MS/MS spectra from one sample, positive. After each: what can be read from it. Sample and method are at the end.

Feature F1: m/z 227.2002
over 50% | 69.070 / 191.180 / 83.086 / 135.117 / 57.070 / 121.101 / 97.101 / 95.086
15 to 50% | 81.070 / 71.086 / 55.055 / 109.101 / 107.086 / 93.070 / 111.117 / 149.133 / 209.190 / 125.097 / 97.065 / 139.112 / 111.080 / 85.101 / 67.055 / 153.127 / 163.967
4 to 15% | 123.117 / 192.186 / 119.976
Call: The ion is C14H27O2+. Estimated probability 1.00. RT 329 s.
Annotated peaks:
- 55.055 C4H7+
- 57.070 C4H9+
- 67.055 C5H7+
- 69.070 C5H9+
- 71.086 C5H11+
- 81.070 C6H9+
- 83.086 C6H11+
- 85.101 C6H13+
- 93.070 C7H9+
- 95.086 C7H11+
- 97.065 C6H9O+
- 97.101 C7H13+
- 107.086 C8H11+
- 109.101 C8H13+
- 111.080 C7H11O+
- 111.117 C8H15+
- 121.101 C9H13+
- 123.117 C9H15+
- 125.097 C8H13O+
- 139.112 C9H15O+ (loss of C5H12O)
- 149.133 C11H17+ (loss of C3H10O2)
- 153.127 C10H17O+ (loss of C4H10O)
- 191.180 C14H23+ (loss of 2 H2O)
- 209.190 C14H25O+ (loss of H2O)

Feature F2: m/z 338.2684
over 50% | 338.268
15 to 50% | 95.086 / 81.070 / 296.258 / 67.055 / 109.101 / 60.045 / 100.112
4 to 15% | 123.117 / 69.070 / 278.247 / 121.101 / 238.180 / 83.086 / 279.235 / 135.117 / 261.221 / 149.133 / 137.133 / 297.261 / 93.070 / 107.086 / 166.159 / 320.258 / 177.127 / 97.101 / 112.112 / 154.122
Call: The ion is C20H36NO3+. Estimated probability 1.00. RT 326 s.
Annotated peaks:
- 60.045 C2H6NO+
- 67.055 C5H7+
- 69.070 C5H9+
- 81.070 C6H9+
- 83.086 C6H11+
- 93.070 C7H9+
- 95.086 C7H11+
- 97.101 C7H13+
- 100.112 C6H14N+
- 107.086 C8H11+
- 109.101 C8H13+
- 112.112 C7H14N+
- 121.101 C9H13+
- 123.117 C9H15+
- 135.117 C10H15+
- 137.133 C10H17+
- 149.133 C11H17+
- 154.122 C9H16NO+
- 166.159 C11H20N+
- 177.127 C12H17O+
- 238.180 C14H24NO2+
- 261.221 C18H29O+ (loss of C2H7NO2)
- 278.247 C18H32NO+ (loss of C2H4O2)
- 296.258 C18H34NO2+ (loss of C2H2O)
- 320.258 C20H34NO2+ (loss of H2O)
- 338.268 precursor

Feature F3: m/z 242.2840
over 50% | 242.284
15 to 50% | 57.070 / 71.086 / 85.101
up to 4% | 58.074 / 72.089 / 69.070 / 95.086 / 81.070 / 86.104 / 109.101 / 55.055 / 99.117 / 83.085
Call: The ion is C16H36N+. Likely class: Organonitrogen compounds. Estimated probability 1.00. RT 319 s.
Annotated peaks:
- 57.070 C4H9+
- 69.070 C5H9+
- 71.086 C5H11+
- 85.101 C6H13+
- 242.284 precursor

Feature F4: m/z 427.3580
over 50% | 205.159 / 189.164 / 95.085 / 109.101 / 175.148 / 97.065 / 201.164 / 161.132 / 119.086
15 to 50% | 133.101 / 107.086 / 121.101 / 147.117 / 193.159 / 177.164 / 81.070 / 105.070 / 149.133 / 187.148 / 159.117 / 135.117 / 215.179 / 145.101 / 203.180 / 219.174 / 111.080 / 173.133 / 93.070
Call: The ion is C29H47O2+. Likely class: Prenol lipids. Estimated probability 1.00. RT 319 s.
Annotated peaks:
- 81.070 C6H9+
- 93.070 C7H9+
- 95.085 C7H11+
- 97.065 C6H9O+
- 105.070 C8H9+
- 107.086 C8H11+
- 109.101 C8H13+
- 111.080 C7H11O+
- 119.086 C9H11+
- 121.101 C9H13+
- 133.101 C10H13+
- 135.117 C10H15+
- 145.101 C11H13+
- 147.117 C11H15+
- 149.133 C11H17+
- 159.117 C12H15+
- 161.132 C12H17+
- 173.133 C13H17+
- 175.148 C13H19+
- 177.164 C13H21+
- 187.148 C14H19+
- 189.164 C14H21+
- 193.159 C13H21O+
- 201.164 C15H21+
- 203.180 C15H23+
- 205.159 C14H21O+
- 215.179 C16H23+
- 219.174 C15H23O+

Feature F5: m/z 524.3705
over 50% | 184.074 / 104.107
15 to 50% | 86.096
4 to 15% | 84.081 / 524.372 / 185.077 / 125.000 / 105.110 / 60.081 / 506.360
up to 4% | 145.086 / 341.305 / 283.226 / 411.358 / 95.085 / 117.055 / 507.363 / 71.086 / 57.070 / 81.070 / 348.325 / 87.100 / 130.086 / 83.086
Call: LPC 18:0, C26H54NO7P, [M+H]+; lysophosphatidylcholine by its class-specific fragments. RT 328 s.
Annotated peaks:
- 60.081 C3H10N+
- 84.081 C5H10N+
- 86.096 C5H12N+
- 104.107 C5H14NO+
- 125.000 C2H6O4P+
- 184.074 C5H15NO4P+
- 506.360 C26H53NO6P+ (loss of H2O)
- 524.372 precursor

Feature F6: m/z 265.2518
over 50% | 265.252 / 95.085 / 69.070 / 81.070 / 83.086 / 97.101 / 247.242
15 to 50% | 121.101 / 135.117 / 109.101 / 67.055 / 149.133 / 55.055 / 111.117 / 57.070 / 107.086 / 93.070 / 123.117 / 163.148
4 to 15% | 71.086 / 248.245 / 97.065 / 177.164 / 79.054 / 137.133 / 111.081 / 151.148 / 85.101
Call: The ion is C18H33O+. Likely class: Fatty Acyls. Estimated probability 1.00. RT 328 s.
Annotated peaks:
- 55.055 C4H7+
- 57.070 C4H9+
- 67.055 C5H7+
- 69.070 C5H9+
- 71.086 C5H11+
- 79.054 C6H7+
- 81.070 C6H9+
- 83.086 C6H11+
- 85.101 C6H13+
- 93.070 C7H9+
- 95.085 C7H11+
- 97.065 C6H9O+
- 97.101 C7H13+
- 107.086 C8H11+
- 109.101 C8H13+
- 111.081 C7H11O+
- 111.117 C8H15+
- 121.101 C9H13+
- 123.117 C9H15+
- 135.117 C10H15+
- 137.133 C10H17+
- 149.133 C11H17+
- 151.148 C11H19+
- 163.148 C12H19+
- 177.164 C13H21+ (loss of C5H12O)
- 247.242 C18H31+ (loss of H2O)
- 265.252 precursor

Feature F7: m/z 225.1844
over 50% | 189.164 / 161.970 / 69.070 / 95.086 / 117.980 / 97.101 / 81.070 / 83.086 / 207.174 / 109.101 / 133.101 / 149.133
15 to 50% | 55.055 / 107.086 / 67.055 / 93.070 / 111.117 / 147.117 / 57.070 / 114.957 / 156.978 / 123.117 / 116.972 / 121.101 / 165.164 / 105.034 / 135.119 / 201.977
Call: The ion is C14H25O2+. Estimated probability 1.00. RT 320 s.
Annotated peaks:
- 55.055 C4H7+
- 57.070 C4H9+
- 67.055 C5H7+
- 69.070 C5H9+
- 81.070 C6H9+
- 83.086 C6H11+
- 93.070 C7H9+
- 95.086 C7H11+
- 97.101 C7H13+
- 107.086 C8H11+
- 109.101 C8H13+
- 111.117 C8H15+
- 121.101 C9H13+
- 123.117 C9H15+
- 147.117 C11H15+ (loss of C3H10O2)
- 149.133 C11H17+ (loss of C3H8O2)
- 165.164 C12H21+ (loss of C2H4O2)
- 189.164 C14H21+ (loss of 2 H2O)
- 207.174 C14H23O+ (loss of H2O)

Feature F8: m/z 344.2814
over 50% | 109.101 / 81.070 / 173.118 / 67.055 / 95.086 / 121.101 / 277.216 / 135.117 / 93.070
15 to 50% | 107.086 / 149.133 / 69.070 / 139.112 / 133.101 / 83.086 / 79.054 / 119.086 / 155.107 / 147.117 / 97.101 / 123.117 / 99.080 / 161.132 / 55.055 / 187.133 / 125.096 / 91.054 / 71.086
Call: The ion is C19H38NO4+. Estimated probability 0.99. RT 322 s.
Annotated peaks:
- 55.055 C4H7+
- 67.055 C5H7+
- 69.070 C5H9+
- 71.086 C5H11+
- 79.054 C6H7+
- 81.070 C6H9+
- 83.086 C6H11+
- 91.054 C7H7+
- 93.070 C7H9+
- 95.086 C7H11+
- 97.101 C7H13+
- 99.080 C6H11O+
- 107.086 C8H11+
- 109.101 C8H13+
- 119.086 C9H11+
- 121.101 C9H13+
- 123.117 C9H15+
- 125.096 C8H13O+
- 133.101 C10H13+
- 135.117 C10H15+
- 139.112 C9H15O+
- 147.117 C11H15+
- 149.133 C11H17+
- 155.107 C9H15O2+
- 161.132 C12H17+
- 173.118 C9H17O3+
- 187.133 C10H19O3+
- 277.216 C18H29O2+ (loss of CH9NO2)
Possible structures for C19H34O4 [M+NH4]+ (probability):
- 8-Methoxy-13-hydroxy-9,11-octadecadienoic acid, CCCCCC(O)C=CC=CC(CCCCCCC(=O)O)OC, p=10%
- not listed, p=90%

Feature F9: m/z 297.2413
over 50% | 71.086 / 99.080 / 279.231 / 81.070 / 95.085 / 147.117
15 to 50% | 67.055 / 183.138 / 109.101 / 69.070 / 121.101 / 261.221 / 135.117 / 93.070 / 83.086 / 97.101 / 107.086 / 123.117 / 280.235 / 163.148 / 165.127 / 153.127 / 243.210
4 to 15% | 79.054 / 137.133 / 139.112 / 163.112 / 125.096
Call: The ion is C18H33O3+. Estimated probability 1.00. RT 326 s.
Annotated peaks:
- 67.055 C5H7+
- 69.070 C5H9+
- 71.086 C5H11+
- 79.054 C6H7+
- 81.070 C6H9+
- 83.086 C6H11+
- 93.070 C7H9+
- 95.085 C7H11+
- 97.101 C7H13+
- 99.080 C6H11O+
- 107.086 C8H11+
- 109.101 C8H13+
- 121.101 C9H13+
- 123.117 C9H15+
- 125.096 C8H13O+
- 135.117 C10H15+
- 137.133 C10H17+
- 139.112 C9H15O+
- 147.117 C11H15+
- 153.127 C10H17O+
- 163.112 C11H15O+
- 163.148 C12H19+
- 165.127 C11H17O+
- 183.138 C11H19O2+
- 243.210 C18H27+ (loss of 3 H2O)
- 261.221 C18H29O+ (loss of 2 H2O)
- 279.231 C18H31O2+ (loss of H2O)

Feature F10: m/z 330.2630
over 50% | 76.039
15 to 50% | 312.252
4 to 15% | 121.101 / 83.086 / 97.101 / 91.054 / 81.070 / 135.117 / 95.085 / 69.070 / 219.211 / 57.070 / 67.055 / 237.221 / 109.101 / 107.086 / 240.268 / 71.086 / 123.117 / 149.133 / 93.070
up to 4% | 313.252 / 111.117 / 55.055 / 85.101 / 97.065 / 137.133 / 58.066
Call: C18H35NO4, seen as [M+H]+. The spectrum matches 3-hydroxyhexadecanoyl glycine, CCCCCCCCCCCCCC(O)CC(=O)NCC(=O)O (MSI level 2). Chain isomers are possible. Belongs to Organic acids and derivatives / Carboxylic acids and derivatives. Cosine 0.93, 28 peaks. RT 319 s.
Annotated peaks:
- 55.055 C4H7+
- 57.070 C4H9+
- 67.055 C5H7+
- 69.070 C5H9+
- 71.086 C5H11+
- 76.039 C2H6NO2+
- 81.070 C6H9+
- 83.086 C6H11+
- 85.101 C6H13+
- 93.070 C7H9+
- 95.085 C7H11+
- 97.065 C6H9O+
- 97.101 C7H13+
- 107.086 C8H11+
- 109.101 C8H13+
- 111.117 C8H15+
- 121.101 C9H13+
- 123.117 C9H15+
- 135.117 C10H15+
- 137.133 C10H17+
- 149.133 C11H17+
- 219.211 C16H27+
- 237.221 C16H29O+ (loss of C2H7NO3)
- 312.252 C18H34NO3+ (loss of H2O)

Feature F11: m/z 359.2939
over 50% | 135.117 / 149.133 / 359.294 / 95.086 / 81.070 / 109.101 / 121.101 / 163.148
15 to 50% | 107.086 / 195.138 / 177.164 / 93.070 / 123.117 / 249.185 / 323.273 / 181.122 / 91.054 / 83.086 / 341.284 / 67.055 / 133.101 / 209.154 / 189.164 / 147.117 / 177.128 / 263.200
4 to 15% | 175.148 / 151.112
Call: The ion is C24H39O2+. Likely class: Steroids and steroid derivatives. Estimated probability 1.00. RT 327 s.
Annotated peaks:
- 67.055 C5H7+
- 81.070 C6H9+
- 83.086 C6H11+
- 91.054 C7H7+
- 93.070 C7H9+
- 95.086 C7H11+
- 107.086 C8H11+
- 109.101 C8H13+
- 121.101 C9H13+
- 123.117 C9H15+
- 133.101 C10H13+
- 135.117 C10H15+
- 147.117 C11H15+
- 149.133 C11H17+
- 151.112 C10H15O+
- 163.148 C12H19+
- 175.148 C13H19+
- 177.128 C12H17O+
- 177.164 C13H21+
- 181.122 C11H17O2+
- 189.164 C14H21+
- 195.138 C12H19O2+
- 209.154 C13H21O2+
- 249.185 C16H25O2+
- 263.200 C17H27O2+ (loss of C7H12)
- 323.273 C24H35+ (loss of 2 H2O)
- 341.284 C24H37O+ (loss of H2O)
- 359.294 precursor

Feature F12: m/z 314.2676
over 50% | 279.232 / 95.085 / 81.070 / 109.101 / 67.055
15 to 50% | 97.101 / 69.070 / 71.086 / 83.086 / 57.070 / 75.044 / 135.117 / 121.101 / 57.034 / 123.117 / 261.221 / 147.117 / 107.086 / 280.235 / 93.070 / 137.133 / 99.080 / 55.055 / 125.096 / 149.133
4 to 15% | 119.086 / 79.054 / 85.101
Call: Ion C18H36NO3+, likely [M+NH4]+ of C18H32O3; structure open. Estimated probability 0.94. RT 327 s.
Annotated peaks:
- 55.055 C4H7+
- 57.034 C3H5O+
- 57.070 C4H9+
- 67.055 C5H7+
- 69.070 C5H9+
- 71.086 C5H11+
- 75.044 C3H7O2+
- 79.054 C6H7+
- 81.070 C6H9+
- 83.086 C6H11+
- 85.101 C6H13+
- 93.070 C7H9+
- 95.085 C7H11+
- 97.101 C7H13+
- 99.080 C6H11O+
- 107.086 C8H11+
- 109.101 C8H13+
- 119.086 C9H11+
- 121.101 C9H13+
- 123.117 C9H15+
- 125.096 C8H13O+
- 135.117 C10H15+
- 137.133 C10H17+
- 147.117 C11H15+
- 149.133 C11H17+
- 261.221 C18H29O+ (loss of 2 H2O + NH3)
- 279.232 C18H31O2+ (loss of H2O + NH3)

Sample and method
Organism or sample type: Mus musculus
Acquired on: Q-Exactive
Preparation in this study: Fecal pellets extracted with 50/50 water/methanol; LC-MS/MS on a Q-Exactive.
Material: feces
Setting: On counter
Cage: 3
Extract: 50/50 water/methanol
Treatment: room air control
Dose: 8 weeks
Latitude and longitude as deposited: 32.84 N, 117.26 W
Time: collection 1
Medium: high-fat diet
Genotype: LDLR knockout
Dataset: Mouse Fecal Metabolites
Repository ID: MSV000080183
